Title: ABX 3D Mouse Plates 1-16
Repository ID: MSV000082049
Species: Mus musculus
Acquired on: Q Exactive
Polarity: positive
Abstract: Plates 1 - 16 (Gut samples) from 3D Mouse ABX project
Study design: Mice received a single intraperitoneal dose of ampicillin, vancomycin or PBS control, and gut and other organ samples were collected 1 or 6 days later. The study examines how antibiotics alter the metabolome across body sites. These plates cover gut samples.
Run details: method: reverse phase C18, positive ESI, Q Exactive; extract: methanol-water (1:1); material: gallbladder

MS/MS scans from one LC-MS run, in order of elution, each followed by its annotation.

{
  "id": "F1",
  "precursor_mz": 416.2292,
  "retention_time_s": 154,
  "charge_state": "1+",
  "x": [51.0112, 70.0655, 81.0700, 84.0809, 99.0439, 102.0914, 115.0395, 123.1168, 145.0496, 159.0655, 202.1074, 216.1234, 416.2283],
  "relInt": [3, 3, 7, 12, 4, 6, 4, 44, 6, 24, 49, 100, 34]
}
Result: C20H34NO8+; most likely C20H33NO8 as [M+H]+. No structure assigned.
Annotated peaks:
  81.0700 C6H9+
  84.0809 C5H10N+
  102.0914 C5H12NO+
  115.0395 C5H7O3+
  123.1168 C9H15+
  145.0496 C6H9O4+
  159.0655 C7H11O4+
  202.1074 C9H16NO4+
  216.1234 C10H18NO4+
  416.2283 C20H34NO8+ precursor

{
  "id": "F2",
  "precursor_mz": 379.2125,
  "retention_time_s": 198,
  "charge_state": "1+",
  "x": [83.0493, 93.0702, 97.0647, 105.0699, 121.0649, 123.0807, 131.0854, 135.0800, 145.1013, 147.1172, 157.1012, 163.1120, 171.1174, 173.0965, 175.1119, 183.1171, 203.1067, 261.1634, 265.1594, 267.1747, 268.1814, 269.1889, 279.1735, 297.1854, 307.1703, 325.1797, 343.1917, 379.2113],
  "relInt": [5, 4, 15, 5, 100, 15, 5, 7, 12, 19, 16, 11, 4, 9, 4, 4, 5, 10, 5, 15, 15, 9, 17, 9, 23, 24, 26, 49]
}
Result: C21H31O6+; most likely C21H30O6 as [M+H]+. No structure assigned.
Possible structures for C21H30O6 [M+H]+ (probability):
  CC12CCC(=O)C=C1CCC1C2C(O)CC2(C)C1CCC2(O)C(=O)C(O)O (0.15)
  18-hydroxycortisol, CC12CCC(=O)C=C1CCC1C2C(O)CC2(CO)C1CCC2(O)C(=O)CO (0.08)
  CC12CCC(=O)C=C1CC(O)C1C2C(O)CC2(C)C1CCC2(O)C(=O)CO (0.05)
  CC12CCC(=O)C=C1CCC1C2C(O)CC23COC(O)(CO)C2(O)CCC13 (0.05)
  CC12CCC(=O)C=C1CCC1C2C(O)CC2(C)C(O)(C(=O)CO)CCC12O (0.04)
  not listed (0.63)
Annotated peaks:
  83.0493 C5H7O+
  93.0702 C7H9+
  97.0647 C6H9O+
  105.0699 C8H9+
  121.0649 C8H9O+
  123.0807 C8H11O+
  131.0854 C10H11+
  135.0800 C9H11O+
  145.1013 C11H13+
  147.1172 C11H15+
  157.1012 C12H13+
  163.1120 C11H15O+
  171.1174 C13H15+
  173.0965 C12H13O+
  183.1171 C14H15+
  203.1067 C13H15O2+
  261.1634 C20H21+
  265.1594 C19H21O+
  267.1747 C19H23O+
  268.1814 C19H24O+•
  279.1735 C20H23O+
  297.1854 C20H25O2+ (CH6O4 lost)
  307.1703 C21H23O2+ (H8O4 lost)
  325.1797 C21H25O3+ (3 H2O lost)
  343.1917 C21H27O4+ (2 H2O lost)
  379.2113 C21H31O6+ precursor

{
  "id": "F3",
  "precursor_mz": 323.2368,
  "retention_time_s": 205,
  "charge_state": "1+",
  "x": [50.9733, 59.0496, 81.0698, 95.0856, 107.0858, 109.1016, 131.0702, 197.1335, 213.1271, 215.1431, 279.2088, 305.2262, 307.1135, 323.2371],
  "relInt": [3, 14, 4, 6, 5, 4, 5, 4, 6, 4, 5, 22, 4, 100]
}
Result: Composition C23H31O+; not identified further.
Annotated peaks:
  59.0496 C3H7O+
  81.0698 C6H9+
  95.0856 C7H11+
  107.0858 C8H11+
  109.1016 C8H13+
  197.1335 C15H17+
  213.1271 C15H17O+
  215.1431 C15H19O+
  305.2262 C23H29+ (H2O lost)
  323.2371 C23H31O+ precursor

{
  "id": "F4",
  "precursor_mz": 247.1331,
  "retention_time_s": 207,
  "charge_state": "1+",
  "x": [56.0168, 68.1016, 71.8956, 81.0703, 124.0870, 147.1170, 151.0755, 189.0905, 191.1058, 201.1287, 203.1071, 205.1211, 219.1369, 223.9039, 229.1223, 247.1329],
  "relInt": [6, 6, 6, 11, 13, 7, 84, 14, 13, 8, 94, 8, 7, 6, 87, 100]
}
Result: Composition C15H19O3+; not identified further. Class: Benzopyrans.
Annotated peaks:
  81.0703 C6H9+
  147.1170 C11H15+
  151.0755 C9H11O2+ (C6H8O lost)
  189.0905 C12H13O2+ (C3H6O lost)
  203.1071 C13H15O2+ (C2H4O lost)
  229.1223 C15H17O2+ (H2O lost)
  247.1329 C15H19O3+ precursor

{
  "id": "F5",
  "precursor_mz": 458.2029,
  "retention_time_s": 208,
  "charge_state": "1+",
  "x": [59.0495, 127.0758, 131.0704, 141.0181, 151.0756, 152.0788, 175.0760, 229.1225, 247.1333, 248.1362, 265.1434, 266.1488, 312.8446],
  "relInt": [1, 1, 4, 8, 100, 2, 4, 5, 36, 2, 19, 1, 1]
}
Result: C21H32NO10+; most likely C21H28O10 as [M+NH4]+. No structure assigned.
Possible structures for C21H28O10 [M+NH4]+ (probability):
  gamma-CEHC glucuronide, Cc1c(OC2OC(C(=O)O)C(O)C(O)C2O)cc2c(c1C)OC(C)(CCC(=O)O)CC2 (0.45)
  not listed (0.55)
Annotated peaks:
  131.0704 C6H11O3+
  141.0181 C6H5O4+
  151.0756 C9H11O2+
  175.0760 C11H11O2+
  229.1225 C15H17O2+
  247.1333 C15H19O3+
  265.1434 C15H21O4+

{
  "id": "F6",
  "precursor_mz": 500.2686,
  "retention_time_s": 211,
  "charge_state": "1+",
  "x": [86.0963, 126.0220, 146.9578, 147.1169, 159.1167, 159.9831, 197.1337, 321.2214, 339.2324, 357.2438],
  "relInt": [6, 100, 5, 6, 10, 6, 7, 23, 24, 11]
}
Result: Composition C25H42NO7S+; not identified further.
Possible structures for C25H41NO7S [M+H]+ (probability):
  CC(CC(=O)NCCS(=O)(=O)O)C1CCC2C3C(O)C(O)C4CC(=O)CCC4(C)C3CCC12C (in silico) (0.11)
  CC(CC(=O)NCCS(=O)(=O)O)C1CCC2C3CC(=O)C4CC(O)C(O)CC4(C)C3CCC12C (in silico) (0.05)
  not listed (0.84)
Annotated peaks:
  86.0963 C5H12N+
  126.0220 C2H8NO3S+
  147.1169 C11H15+
  159.1167 C12H15+
  197.1337 C15H17+
  321.2214 C23H29O+
  339.2324 C23H31O2+
  357.2438 C23H33O3+

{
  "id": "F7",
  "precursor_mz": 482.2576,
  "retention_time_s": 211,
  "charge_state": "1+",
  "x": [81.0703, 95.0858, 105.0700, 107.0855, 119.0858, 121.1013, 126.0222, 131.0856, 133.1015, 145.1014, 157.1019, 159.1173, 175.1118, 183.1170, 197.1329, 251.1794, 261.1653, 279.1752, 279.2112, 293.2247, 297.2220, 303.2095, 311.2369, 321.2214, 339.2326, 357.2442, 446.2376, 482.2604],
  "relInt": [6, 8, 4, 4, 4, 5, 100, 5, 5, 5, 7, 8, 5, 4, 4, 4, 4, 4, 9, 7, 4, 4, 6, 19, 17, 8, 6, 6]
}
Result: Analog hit: taurohyocholic acid | CC(CCC(=O)NCCS(=O)(=O)O)C1CCC2C3C(O)C(O)C4CC(O)CCC4(C)C3CCC12C | [M+H-2H2O]+ | delta +1.9793 | +O -CH2. Ion formula C25H40NO6S+. The link is tentative.
Annotated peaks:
  81.0703 C6H9+
  95.0858 C7H11+
  105.0700 C8H9+
  107.0855 C8H11+
  119.0858 C9H11+
  121.1013 C9H13+
  126.0222 C2H8NO3S+
  133.1015 C10H13+
  145.1014 C11H13+
  157.1019 C12H13+
  159.1173 C12H15+
  175.1118 C12H15O+
  311.2369 C22H31O+
  321.2214 C23H29O+
  339.2326 C23H31O2+
  357.2442 C23H33O3+
  482.2604 C25H40NO6S+ precursor

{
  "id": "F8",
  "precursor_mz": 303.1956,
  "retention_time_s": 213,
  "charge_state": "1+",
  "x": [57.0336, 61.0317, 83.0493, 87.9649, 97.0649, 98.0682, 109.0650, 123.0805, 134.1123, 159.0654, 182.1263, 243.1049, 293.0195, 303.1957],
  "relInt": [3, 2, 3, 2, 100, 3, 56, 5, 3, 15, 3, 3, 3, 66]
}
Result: C19H27O3+; most likely C19H26O3 as [M+H]+. No structure assigned.
Possible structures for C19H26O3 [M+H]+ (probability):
  16alpha-hydroxyandrost-4-ene-3,17-dione, CC12CCC3C(CCC4=CC(=O)CCC43C)C1CC(O)C2=O (0.48)
  CC12CCC3C(CCC4=CC(=O)CCC43C)C1CC(=O)OC2 (0.08)
  15beta-hydroxyandrostenedione, CC12CCC(=O)C=C1CCC1C2CCC2(C)C(=O)CC(O)C12 (0.05)
  Testololactone, CC12CCC3C(CC=C4CC(=O)CCC43C)C1CCC(=O)O2 (in silico) (0.04)
  12beta-hydroxyandrost-4-ene-3,17-dione, CC12CCC(=O)C=C1CCC1C2CC(O)C2(C)C(=O)CCC12 (0.04)
  not listed (0.31)
Annotated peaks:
  97.0649 C6H9O+
  109.0650 C7H9O+
  123.0805 C8H11O+
  303.1957 C19H27O3+ precursor

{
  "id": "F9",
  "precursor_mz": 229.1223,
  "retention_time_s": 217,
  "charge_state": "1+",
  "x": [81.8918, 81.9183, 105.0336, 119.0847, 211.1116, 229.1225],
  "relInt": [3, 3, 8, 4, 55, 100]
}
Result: Composition C15H17O2+; not identified further.
Possible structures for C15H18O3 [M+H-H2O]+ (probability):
  Irofulven, CC1=C(CO)C2=C(C)C3(CC3)C(C)(O)C(=O)C2=C1 (0.30)
  not listed (0.70)
Annotated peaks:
  105.0336 C7H5O+
  119.0847 C9H11+
  211.1116 C15H15O+ (H2O lost)
  229.1225 C15H17O2+ precursor

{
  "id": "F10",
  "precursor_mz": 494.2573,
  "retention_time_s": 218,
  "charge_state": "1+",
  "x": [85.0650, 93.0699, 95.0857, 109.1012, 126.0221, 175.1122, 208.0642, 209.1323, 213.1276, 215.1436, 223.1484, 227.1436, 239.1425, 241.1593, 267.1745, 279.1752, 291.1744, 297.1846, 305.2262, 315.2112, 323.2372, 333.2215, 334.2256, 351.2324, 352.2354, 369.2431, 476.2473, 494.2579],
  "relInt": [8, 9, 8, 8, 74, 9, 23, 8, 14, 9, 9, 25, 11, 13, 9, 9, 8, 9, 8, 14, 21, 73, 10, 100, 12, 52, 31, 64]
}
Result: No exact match. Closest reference: a known compound, CC(CCC(=O)NCCS(=O)(=O)O)C1CCC2C3C(O)CC4CC(=O)CCC4(C)C3CC(O)C12C ([M+H-2H2O]+ 478.2622), shifted by +15.9949 (+O). Ion formula C26H40NO6S+. The scaffold is a hypothesis.
Annotated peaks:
  126.0221 C2H8NO3S+
  175.1122 C12H15O+
  208.0642 C7H14NO4S+
  209.1323 C16H17+
  213.1276 C15H17O+
  215.1436 C15H19O+
  223.1484 C17H19+
  227.1436 C16H19O+
  239.1425 C17H19O+
  241.1593 C17H21O+
  267.1745 C19H23O+
  279.1752 C20H23O+
  323.2372 C23H31O+
  333.2215 C24H29O+
  351.2324 C24H31O2+
  369.2431 C24H33O3+
  476.2473 C26H38NO5S+ (H2O lost)
  494.2579 C26H40NO6S+ precursor

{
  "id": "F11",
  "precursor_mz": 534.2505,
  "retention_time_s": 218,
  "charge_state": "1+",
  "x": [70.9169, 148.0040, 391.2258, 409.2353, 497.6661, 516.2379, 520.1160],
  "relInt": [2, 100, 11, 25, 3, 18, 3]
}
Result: C26H41NNaO7S+; most likely C26H41NO7S as [M+Na]+. No structure assigned. Class: Steroids and steroid derivatives.
Annotated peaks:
  409.2353 C24H34NaO4+
  516.2379 C26H39NNaO6S+ (H2O lost)

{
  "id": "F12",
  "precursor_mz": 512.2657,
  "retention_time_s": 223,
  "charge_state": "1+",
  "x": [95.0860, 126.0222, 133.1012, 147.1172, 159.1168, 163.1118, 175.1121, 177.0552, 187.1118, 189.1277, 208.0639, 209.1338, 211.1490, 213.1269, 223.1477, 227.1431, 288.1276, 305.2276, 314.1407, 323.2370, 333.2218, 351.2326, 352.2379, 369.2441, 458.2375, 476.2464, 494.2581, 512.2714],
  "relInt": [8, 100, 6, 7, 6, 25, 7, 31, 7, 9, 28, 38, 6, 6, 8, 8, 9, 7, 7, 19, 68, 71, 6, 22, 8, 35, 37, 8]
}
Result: Level 3: related to the [M+H-H2O]+ ion of taurohyocholic acid, CC(CCC(=O)NCCS(=O)(=O)O)C1CCC2C3C(O)C(O)C4CC(O)CCC4(C)C3CCC12C, with +O -H2 (+13.9793 Da). That gives C26H42NO7S+. The formula is firmer than the structure.
Annotated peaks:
  126.0222 C2H8NO3S+
  133.1012 C10H13+
  147.1172 C11H15+
  159.1168 C12H15+
  163.1118 C11H15O+
  175.1121 C12H15O+
  187.1118 C13H15O+
  189.1277 C13H17O+
  208.0639 C7H14NO4S+
  211.1490 C16H19+
  213.1269 C15H17O+
  223.1477 C17H19+
  227.1431 C16H19O+
  323.2370 C23H31O+
  333.2218 C24H29O+
  351.2326 C24H31O2+
  369.2441 C24H33O3+
  476.2464 C26H38NO5S+ (2 H2O lost)
  494.2581 C26H40NO6S+ (H2O lost)
  512.2714 C26H42NO7S+ precursor

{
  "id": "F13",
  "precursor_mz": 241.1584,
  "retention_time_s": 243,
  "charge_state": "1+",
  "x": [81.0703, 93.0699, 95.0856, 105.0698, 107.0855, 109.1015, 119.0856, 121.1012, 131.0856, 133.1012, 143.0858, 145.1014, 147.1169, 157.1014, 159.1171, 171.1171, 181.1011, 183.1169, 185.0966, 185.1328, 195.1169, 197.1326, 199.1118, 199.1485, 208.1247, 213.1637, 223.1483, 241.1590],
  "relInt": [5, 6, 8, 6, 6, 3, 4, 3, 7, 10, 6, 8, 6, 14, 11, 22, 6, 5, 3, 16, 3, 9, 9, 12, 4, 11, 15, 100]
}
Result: Composition C17H21O+; not identified further.
Annotated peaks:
  81.0703 C6H9+
  93.0699 C7H9+
  95.0856 C7H11+
  105.0698 C8H9+
  107.0855 C8H11+
  109.1015 C8H13+
  119.0856 C9H11+
  121.1012 C9H13+
  131.0856 C10H11+
  133.1012 C10H13+
  143.0858 C11H11+ (C6H10O lost)
  145.1014 C11H13+ (C6H8O lost)
  147.1169 C11H15+ (C6H6O lost)
  157.1014 C12H13+ (C5H8O lost)
  159.1171 C12H15+ (C5H6O lost)
  171.1171 C13H15+ (C4H6O lost)
  181.1011 C14H13+ (C3H8O lost)
  183.1169 C14H15+ (C3H6O lost)
  185.0966 C13H13O+ (C4H8 lost)
  185.1328 C14H17+ (C3H4O lost)
  195.1169 C15H15+ (C2H6O lost)
  197.1326 C15H17+ (C2H4O lost)
  199.1118 C14H15O+ (C3H6 lost)
  199.1485 C15H19+ (C2H2O lost)
  208.1247 C16H16+•
  213.1637 C16H21+ (CO lost)
  223.1483 C17H19+ (H2O lost)
  241.1590 C17H21O+ precursor

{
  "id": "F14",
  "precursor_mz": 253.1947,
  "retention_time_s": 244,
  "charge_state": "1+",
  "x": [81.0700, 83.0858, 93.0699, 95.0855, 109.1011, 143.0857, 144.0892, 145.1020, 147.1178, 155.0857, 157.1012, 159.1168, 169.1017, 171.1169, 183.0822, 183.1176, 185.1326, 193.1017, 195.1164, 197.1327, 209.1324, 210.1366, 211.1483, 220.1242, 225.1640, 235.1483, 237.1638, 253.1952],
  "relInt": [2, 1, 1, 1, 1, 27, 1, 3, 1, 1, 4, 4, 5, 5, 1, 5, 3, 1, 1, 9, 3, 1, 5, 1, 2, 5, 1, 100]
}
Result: Composition C19H25+; not identified further.
Possible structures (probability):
  Dehydroepiandrosterone, CC12CCC3C(CC=C4CC(O)CCC43C)C1CCC2=O as [M+H-2H2O]+ (0.43)
  Cc1ccc2c(c1)C(O)CC1C2CCC2(C)CCCC12 as [M+H-H2O]+ (0.03)
  not listed (0.54)
Annotated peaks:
  81.0700 C6H9+
  95.0855 C7H11+
  143.0857 C11H11+
  145.1020 C11H13+
  157.1012 C12H13+ (C7H12 lost)
  159.1168 C12H15+ (C7H10 lost)
  169.1017 C13H13+ (C6H12 lost)
  171.1169 C13H15+ (C6H10 lost)
  183.1176 C14H15+ (C5H10 lost)
  185.1326 C14H17+ (C5H8 lost)
  197.1327 C15H17+ (C4H8 lost)
  209.1324 C16H17+ (C3H8 lost)
  211.1483 C16H19+ (C3H6 lost)
  225.1640 C17H21+ (C2H4 lost)
  253.1952 C19H25+ precursor

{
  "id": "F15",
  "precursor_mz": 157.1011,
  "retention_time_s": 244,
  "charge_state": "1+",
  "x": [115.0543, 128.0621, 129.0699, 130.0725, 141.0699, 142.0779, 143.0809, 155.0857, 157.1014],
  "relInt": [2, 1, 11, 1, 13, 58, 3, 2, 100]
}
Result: Composition C12H13+; not identified further.
Annotated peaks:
  129.0699 C10H9+ (C2H4 lost)
  141.0699 C11H9+ (CH4 lost)
  142.0779 C11H10+•
  157.1014 C12H13+ precursor

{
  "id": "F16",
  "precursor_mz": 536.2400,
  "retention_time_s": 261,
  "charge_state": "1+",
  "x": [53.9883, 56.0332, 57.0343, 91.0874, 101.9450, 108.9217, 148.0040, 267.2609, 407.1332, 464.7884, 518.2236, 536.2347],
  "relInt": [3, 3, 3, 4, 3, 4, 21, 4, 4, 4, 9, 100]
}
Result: No annotation.

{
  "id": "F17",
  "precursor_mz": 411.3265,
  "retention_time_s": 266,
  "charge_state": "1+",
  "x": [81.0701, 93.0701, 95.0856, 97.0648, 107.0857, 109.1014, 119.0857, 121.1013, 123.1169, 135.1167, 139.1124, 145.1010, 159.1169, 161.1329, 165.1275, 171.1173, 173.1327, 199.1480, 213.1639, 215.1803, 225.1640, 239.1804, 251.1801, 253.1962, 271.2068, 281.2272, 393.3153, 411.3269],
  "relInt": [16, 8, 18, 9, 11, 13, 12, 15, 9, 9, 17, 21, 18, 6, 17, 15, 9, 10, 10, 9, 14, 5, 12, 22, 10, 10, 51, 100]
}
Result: Composition C28H43O2+; not identified further.
Annotated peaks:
  81.0701 C6H9+
  93.0701 C7H9+
  95.0856 C7H11+
  97.0648 C6H9O+
  107.0857 C8H11+
  109.1014 C8H13+
  119.0857 C9H11+
  121.1013 C9H13+
  123.1169 C9H15+
  135.1167 C10H15+
  139.1124 C9H15O+
  145.1010 C11H13+
  159.1169 C12H15+
  161.1329 C12H17+
  165.1275 C11H17O+
  171.1173 C13H15+
  173.1327 C13H17+
  199.1480 C15H19+
  213.1639 C16H21+
  215.1803 C16H23+
  225.1640 C17H21+
  239.1804 C18H23+
  251.1801 C19H23+
  253.1962 C19H25+
  271.2068 C19H27O+
  281.2272 C21H29+
  393.3153 C28H41O+ (H2O lost)
  411.3269 C28H43O2+ precursor

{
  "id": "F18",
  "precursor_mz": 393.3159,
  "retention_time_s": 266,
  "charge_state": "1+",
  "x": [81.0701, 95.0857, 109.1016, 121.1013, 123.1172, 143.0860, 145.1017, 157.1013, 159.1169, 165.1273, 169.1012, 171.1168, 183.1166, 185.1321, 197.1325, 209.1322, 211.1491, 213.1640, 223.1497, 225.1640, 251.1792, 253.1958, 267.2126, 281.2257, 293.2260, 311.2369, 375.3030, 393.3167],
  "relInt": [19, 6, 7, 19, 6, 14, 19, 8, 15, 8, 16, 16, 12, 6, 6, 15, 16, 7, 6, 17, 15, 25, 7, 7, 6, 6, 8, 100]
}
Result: Level 4: C28H41O+. May be an in-source fragment of F17.
Annotated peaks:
  81.0701 C6H9+
  95.0857 C7H11+
  109.1016 C8H13+
  121.1013 C9H13+
  123.1172 C9H15+
  143.0860 C11H11+
  145.1017 C11H13+
  157.1013 C12H13+
  159.1169 C12H15+
  165.1273 C11H17O+
  169.1012 C13H13+
  171.1168 C13H15+
  183.1166 C14H15+
  185.1321 C14H17+
  197.1325 C15H17+
  209.1322 C16H17+
  211.1491 C16H19+
  213.1640 C16H21+
  225.1640 C17H21+
  251.1792 C19H23+
  253.1958 C19H25+
  281.2257 C21H29+
  293.2260 C22H29+
  311.2369 C22H31O+ (C6H10 lost)
  393.3167 C28H41O+ precursor

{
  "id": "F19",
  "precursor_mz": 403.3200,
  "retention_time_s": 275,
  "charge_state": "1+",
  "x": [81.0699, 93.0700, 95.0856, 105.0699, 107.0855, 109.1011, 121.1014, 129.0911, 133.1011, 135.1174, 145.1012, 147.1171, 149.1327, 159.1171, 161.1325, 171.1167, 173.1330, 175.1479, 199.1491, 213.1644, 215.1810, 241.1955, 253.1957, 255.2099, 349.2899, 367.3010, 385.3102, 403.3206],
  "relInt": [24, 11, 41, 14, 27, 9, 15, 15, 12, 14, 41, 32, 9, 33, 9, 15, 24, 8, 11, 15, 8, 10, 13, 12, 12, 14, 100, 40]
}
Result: Composition C26H43O3+; not identified further.
Annotated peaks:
  81.0699 C6H9+
  93.0700 C7H9+
  95.0856 C7H11+
  105.0699 C8H9+
  107.0855 C8H11+
  109.1011 C8H13+
  121.1014 C9H13+
  129.0911 C7H13O2+
  133.1011 C10H13+
  135.1174 C10H15+
  145.1012 C11H13+
  147.1171 C11H15+
  149.1327 C11H17+
  159.1171 C12H15+
  161.1325 C12H17+
  171.1167 C13H15+
  173.1330 C13H17+
  175.1479 C13H19+
  199.1491 C15H19+
  213.1644 C16H21+
  241.1955 C18H25+
  255.2099 C19H27+
  349.2899 C26H37+ (3 H2O lost)
  367.3010 C26H39O+ (2 H2O lost)
  385.3102 C26H41O2+ (H2O lost)
  403.3206 C26H43O3+ precursor

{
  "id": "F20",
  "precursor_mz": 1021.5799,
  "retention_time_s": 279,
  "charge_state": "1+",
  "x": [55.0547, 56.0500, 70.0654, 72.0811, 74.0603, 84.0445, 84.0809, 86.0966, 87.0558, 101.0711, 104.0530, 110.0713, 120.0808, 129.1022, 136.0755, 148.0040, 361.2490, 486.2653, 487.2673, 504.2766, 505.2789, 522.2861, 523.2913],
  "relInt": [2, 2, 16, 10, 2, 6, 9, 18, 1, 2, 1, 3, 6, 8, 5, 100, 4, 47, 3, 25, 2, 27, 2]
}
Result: Composition C52H90N2NaO12S2+; not identified further.
Possible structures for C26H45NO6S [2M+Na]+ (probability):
  Taurodeoxycholic acid, CC(CCC(=O)NCCS(=O)(=O)O)C1CCC2C3CCC4CC(O)CCC4(C)C3CC(O)C12C (0.30)
  Taurochenodeoxycholic acid, CC(CCC(=O)NCCS(=O)(=O)O)C1CCC2C3C(O)CC4CC(O)CCC4(C)C3CCC12C (0.05)
  CC(CCC(=O)NCCS(=O)(=O)O)C1CCC2C1C(C)CC1C2C(O)CC2CC(O)CCC21C (0.04)
  not listed (0.61)
Annotated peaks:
  70.0654 C4H8N+
  72.0811 C4H10N+
  84.0445 C4H6NO+
  84.0809 C5H10N+
  86.0966 C5H12N+
  120.0808 C8H10N+
  129.1022 C6H13N2O+
  136.0755 C8H10NO+
